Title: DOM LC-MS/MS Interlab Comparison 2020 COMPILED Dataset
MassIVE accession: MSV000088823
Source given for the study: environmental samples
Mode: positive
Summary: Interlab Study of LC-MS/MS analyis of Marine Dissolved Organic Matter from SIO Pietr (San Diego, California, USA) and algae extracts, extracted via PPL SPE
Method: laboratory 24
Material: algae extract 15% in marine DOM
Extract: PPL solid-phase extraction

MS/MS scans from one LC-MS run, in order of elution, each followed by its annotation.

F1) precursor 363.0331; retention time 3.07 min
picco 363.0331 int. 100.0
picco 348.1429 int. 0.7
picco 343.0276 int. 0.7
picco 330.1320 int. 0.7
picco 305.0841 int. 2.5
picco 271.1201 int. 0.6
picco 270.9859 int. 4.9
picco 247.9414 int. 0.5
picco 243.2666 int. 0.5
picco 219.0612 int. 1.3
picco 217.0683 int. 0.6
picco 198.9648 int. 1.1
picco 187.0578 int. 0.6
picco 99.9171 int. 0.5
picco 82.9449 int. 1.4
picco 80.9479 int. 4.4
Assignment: Unassigned.

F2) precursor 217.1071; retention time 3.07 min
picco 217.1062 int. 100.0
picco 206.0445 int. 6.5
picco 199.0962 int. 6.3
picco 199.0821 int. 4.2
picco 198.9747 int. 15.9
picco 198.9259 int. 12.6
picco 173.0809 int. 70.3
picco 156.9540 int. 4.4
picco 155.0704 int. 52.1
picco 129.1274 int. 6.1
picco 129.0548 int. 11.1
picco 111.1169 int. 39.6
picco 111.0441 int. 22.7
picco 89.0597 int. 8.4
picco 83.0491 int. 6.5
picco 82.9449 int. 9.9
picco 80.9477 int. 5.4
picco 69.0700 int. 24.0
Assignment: C10H17O5+; most likely C10H16O5 as [M+H]+. No structure assigned. (p = 0.82).
Possible structures (probability): Lactone G (AA-DEG), O=C1CCCCC(=O)OCCOCCO1 as [M+H]+ (0.32); bis(2-hydroxyethyl) hexanedioate, O=C(CCCCC(=O)OCCO)OCCO as [M+H-H2O]+ (0.08); other (0.60)

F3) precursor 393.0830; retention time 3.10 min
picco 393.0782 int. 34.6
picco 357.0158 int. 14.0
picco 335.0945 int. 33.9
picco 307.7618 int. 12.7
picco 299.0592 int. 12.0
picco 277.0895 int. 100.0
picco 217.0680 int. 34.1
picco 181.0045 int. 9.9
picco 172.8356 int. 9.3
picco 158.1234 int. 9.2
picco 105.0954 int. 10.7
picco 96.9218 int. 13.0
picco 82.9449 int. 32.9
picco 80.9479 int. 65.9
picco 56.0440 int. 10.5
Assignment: Unknown.

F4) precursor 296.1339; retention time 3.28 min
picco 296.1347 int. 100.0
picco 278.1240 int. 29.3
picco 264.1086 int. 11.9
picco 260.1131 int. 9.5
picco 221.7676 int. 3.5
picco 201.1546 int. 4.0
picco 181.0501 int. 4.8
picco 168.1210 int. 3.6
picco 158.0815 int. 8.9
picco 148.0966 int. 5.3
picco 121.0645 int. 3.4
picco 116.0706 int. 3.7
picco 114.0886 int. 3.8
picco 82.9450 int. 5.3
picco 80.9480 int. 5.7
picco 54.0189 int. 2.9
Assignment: Fragment formulas: 278.1240 C11H20NO7+, 264.1086 C10H18NO7+, 260.1131 C11H18NO6+, 158.0815 C7H12NO3+. C11H22NO8+; most likely C11H21NO8 as [M+H]+. No structure assigned. (p = 0.90)

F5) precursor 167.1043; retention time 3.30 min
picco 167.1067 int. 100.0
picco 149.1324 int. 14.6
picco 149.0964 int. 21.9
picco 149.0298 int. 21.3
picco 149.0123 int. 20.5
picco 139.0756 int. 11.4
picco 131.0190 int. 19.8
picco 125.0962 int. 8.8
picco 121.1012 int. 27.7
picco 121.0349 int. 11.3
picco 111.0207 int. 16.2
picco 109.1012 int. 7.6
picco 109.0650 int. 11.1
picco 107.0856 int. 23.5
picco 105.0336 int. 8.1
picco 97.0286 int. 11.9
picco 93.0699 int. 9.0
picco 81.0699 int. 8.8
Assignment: Ion formula C10H15O2+; adduct and structure open. (p = 0.92)

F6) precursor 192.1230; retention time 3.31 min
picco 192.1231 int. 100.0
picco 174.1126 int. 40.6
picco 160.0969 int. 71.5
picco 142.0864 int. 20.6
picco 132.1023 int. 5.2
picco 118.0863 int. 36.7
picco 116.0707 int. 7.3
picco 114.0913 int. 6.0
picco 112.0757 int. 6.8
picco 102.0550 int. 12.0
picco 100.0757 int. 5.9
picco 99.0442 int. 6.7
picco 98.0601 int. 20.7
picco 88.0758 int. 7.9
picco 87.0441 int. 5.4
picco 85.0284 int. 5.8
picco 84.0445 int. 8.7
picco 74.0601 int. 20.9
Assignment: C8H18NO4+; most likely C8H17NO4 as [M+H]+. No structure assigned. (p = 0.88)

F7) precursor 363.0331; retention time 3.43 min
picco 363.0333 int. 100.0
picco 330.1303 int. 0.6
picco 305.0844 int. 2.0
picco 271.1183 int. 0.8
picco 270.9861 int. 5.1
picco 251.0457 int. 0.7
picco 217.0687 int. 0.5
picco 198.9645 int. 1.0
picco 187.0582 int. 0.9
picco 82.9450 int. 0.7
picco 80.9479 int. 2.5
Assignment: Not annotated.

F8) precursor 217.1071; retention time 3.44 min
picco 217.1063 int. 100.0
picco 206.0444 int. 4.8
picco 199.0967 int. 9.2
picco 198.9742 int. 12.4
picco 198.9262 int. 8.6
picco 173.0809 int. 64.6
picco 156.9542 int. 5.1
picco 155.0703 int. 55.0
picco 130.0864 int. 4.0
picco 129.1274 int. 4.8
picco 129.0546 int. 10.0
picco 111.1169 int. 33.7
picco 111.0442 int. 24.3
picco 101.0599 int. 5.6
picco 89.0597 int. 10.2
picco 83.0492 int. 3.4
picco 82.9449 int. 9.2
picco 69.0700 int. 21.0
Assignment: Peaks explained: 173.0809 C8H13O4+, 155.0703 C8H11O3+. C10H17O5+; most likely C10H16O5 as [M+H]+. No structure assigned. (p = 0.82).
Possible structures (probability): Lactone G (AA-DEG), O=C1CCCCC(=O)OCCOCCO1 as [M+H]+ (0.32); bis(2-hydroxyethyl) hexanedioate, O=C(CCCCC(=O)OCCO)OCCO as [M+H-H2O]+ (0.08); other (0.60)

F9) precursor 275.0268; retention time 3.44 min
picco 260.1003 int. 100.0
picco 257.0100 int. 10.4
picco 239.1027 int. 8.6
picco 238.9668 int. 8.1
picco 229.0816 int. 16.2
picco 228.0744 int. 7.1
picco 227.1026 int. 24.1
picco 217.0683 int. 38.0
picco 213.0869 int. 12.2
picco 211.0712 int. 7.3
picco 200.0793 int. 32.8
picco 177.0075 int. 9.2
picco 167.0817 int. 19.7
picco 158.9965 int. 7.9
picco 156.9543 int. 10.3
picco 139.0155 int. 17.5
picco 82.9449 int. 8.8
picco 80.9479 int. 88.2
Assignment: No annotation.

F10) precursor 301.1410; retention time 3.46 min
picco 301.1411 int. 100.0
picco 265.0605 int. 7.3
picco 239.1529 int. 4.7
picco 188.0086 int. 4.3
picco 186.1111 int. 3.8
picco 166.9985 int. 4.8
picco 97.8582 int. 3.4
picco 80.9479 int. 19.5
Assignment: No confident match or formula.

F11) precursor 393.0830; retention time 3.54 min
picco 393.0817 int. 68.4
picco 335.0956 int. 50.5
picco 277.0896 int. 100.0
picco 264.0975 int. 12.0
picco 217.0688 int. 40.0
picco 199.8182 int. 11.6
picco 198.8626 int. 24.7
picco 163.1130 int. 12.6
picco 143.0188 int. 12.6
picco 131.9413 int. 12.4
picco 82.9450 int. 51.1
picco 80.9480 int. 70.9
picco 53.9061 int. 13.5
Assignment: Unknown.

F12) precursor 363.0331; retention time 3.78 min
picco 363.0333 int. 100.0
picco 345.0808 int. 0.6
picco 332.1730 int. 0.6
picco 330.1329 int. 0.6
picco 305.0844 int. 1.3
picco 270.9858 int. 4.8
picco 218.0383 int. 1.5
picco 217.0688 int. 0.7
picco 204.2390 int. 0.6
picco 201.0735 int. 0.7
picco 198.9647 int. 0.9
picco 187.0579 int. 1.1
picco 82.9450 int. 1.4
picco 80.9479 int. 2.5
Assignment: Unknown.

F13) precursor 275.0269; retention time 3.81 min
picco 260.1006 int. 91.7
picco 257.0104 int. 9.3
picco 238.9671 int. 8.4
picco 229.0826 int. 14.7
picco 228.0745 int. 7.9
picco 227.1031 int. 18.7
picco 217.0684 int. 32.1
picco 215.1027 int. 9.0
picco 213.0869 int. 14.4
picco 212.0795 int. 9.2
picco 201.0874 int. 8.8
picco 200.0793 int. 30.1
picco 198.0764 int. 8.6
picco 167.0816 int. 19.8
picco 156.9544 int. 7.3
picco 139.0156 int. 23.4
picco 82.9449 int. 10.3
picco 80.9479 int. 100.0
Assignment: No confident match or formula.

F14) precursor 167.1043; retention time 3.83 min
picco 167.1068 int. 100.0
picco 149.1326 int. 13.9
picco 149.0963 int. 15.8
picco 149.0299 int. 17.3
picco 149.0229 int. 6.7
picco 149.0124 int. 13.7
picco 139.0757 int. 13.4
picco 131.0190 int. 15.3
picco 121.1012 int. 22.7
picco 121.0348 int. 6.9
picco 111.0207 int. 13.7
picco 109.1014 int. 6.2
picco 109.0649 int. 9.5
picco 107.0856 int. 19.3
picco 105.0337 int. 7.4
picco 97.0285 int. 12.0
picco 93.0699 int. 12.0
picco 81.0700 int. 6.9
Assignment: Ion formula C10H15O2+; adduct and structure open. (p = 0.92)

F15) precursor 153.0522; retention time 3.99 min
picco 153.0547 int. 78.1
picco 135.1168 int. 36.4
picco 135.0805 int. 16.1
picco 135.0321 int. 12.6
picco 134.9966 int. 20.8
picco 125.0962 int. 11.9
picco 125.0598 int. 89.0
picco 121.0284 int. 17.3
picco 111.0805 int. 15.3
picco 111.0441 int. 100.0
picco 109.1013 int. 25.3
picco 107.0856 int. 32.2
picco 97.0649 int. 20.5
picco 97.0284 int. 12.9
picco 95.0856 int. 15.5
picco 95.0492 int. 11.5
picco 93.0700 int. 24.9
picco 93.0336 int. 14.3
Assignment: Fragments: 125.0598 C7H9O2+, 121.0284 C7H5O2+, 111.0441 C6H7O2+, 97.0649 C6H9O+, 97.0284 C5H5O2+, 93.0336 C6H5O+. Ion formula C8H9O3+; adduct and structure open. (p = 0.92)

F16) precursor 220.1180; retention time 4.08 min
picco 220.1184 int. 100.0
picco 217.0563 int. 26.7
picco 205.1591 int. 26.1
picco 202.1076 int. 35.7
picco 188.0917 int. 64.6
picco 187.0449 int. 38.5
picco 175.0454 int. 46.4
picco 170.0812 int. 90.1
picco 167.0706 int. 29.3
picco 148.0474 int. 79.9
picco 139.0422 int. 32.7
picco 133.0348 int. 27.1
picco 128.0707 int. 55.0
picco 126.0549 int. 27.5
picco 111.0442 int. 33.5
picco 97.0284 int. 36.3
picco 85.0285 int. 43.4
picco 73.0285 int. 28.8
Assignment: C9H18NO5+; most likely C9H17NO5 as [M+H]+. No structure assigned. Likely class: Organooxygen compounds. (p = 0.95)

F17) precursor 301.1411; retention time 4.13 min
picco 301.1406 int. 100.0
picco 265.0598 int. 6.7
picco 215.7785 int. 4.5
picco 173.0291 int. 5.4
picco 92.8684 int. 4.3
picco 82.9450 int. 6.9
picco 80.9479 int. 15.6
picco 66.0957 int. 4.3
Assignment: No confident match or formula.

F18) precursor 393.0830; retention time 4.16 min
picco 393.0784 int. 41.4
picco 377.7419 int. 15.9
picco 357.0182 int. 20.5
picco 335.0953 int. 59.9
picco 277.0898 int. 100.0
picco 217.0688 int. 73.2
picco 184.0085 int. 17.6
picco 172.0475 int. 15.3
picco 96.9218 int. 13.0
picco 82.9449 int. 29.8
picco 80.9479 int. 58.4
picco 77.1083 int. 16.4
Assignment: Unknown.

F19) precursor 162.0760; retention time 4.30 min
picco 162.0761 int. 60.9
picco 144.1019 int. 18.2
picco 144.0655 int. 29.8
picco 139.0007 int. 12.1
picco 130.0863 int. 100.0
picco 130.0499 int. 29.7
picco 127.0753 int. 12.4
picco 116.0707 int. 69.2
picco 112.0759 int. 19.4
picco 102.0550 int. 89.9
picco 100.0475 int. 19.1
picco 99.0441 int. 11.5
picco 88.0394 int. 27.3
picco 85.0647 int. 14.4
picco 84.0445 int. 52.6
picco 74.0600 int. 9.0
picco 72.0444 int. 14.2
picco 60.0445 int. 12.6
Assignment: Unknown.

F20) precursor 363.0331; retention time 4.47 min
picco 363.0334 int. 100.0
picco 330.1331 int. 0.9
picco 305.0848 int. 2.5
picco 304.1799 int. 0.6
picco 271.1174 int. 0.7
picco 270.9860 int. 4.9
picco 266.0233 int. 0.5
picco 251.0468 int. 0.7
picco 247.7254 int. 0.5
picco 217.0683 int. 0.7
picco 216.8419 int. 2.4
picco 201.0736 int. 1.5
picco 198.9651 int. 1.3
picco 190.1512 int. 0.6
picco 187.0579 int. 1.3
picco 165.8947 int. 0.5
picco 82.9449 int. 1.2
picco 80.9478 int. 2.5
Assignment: Not annotated.

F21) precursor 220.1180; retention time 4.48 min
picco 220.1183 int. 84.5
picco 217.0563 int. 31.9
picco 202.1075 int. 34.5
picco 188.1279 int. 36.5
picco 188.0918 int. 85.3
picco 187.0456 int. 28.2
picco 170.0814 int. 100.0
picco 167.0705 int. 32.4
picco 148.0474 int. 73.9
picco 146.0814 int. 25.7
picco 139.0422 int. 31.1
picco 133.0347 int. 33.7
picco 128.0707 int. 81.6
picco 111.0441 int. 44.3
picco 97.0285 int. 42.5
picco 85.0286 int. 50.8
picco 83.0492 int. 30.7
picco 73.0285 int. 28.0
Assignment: Main product ions: 188.0918 C8H14NO4+, 170.0814 C8H12NO3+, 128.0707 C6H10NO2+, 111.0441 C6H7O2+, 97.0285 C5H5O2+, 85.0286 C4H5O2+. C9H18NO5+; most likely C9H17NO5 as [M+H]+. No structure assigned. Likely class: Organooxygen compounds. (p = 0.96)

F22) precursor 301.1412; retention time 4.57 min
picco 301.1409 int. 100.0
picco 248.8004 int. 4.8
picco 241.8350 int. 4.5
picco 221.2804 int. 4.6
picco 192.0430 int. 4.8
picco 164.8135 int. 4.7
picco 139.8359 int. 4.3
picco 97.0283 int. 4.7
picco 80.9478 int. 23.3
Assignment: No annotation.

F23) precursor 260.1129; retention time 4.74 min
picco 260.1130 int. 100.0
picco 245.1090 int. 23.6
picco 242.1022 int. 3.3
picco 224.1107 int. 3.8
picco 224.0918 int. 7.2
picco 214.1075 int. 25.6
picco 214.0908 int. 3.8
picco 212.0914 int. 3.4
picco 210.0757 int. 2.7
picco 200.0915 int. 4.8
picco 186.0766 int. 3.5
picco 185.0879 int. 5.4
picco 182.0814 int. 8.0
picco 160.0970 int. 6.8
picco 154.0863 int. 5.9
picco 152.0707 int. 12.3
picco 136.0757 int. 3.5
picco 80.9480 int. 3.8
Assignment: Ion formula C11H18NO6+; adduct and structure open. (p = 0.91)

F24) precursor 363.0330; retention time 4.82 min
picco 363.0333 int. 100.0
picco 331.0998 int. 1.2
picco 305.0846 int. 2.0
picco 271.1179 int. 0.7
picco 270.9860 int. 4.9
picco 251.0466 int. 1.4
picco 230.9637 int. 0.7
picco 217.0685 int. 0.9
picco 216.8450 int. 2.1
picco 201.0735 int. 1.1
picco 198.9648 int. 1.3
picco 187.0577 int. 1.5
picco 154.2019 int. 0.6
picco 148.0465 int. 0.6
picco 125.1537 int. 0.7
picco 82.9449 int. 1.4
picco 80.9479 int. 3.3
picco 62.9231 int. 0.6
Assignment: No confident match or formula.

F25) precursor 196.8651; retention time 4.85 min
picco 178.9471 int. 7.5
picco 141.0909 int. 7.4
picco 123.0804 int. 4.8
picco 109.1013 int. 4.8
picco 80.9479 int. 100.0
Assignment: Unknown.

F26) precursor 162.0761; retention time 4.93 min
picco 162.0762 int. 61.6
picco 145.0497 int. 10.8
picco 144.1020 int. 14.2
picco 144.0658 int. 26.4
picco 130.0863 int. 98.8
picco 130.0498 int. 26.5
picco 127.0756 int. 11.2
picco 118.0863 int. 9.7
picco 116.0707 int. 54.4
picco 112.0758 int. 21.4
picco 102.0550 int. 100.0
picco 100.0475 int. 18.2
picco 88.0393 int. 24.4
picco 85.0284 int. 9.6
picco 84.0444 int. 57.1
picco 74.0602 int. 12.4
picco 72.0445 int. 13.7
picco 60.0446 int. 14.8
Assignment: Not annotated.

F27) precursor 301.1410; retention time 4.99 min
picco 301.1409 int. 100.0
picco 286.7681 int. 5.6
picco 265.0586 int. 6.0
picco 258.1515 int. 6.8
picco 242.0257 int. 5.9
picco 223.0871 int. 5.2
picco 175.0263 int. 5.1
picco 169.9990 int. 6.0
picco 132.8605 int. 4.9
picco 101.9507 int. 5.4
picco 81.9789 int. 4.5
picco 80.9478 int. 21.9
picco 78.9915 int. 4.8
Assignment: Not annotated.

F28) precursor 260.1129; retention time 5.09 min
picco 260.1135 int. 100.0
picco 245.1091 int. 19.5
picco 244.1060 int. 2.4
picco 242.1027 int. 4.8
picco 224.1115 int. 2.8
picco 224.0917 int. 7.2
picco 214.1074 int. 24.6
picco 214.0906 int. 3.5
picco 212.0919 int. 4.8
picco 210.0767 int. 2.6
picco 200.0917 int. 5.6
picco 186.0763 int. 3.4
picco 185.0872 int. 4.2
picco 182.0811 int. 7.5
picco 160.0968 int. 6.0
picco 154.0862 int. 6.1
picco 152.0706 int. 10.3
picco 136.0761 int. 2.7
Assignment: C11H18NO6+; most likely C11H17NO6 as [M+H]+. No structure assigned. (p = 0.90)

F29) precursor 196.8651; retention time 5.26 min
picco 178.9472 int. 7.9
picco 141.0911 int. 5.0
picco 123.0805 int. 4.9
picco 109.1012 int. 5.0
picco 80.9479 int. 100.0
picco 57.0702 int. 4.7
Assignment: No annotation.
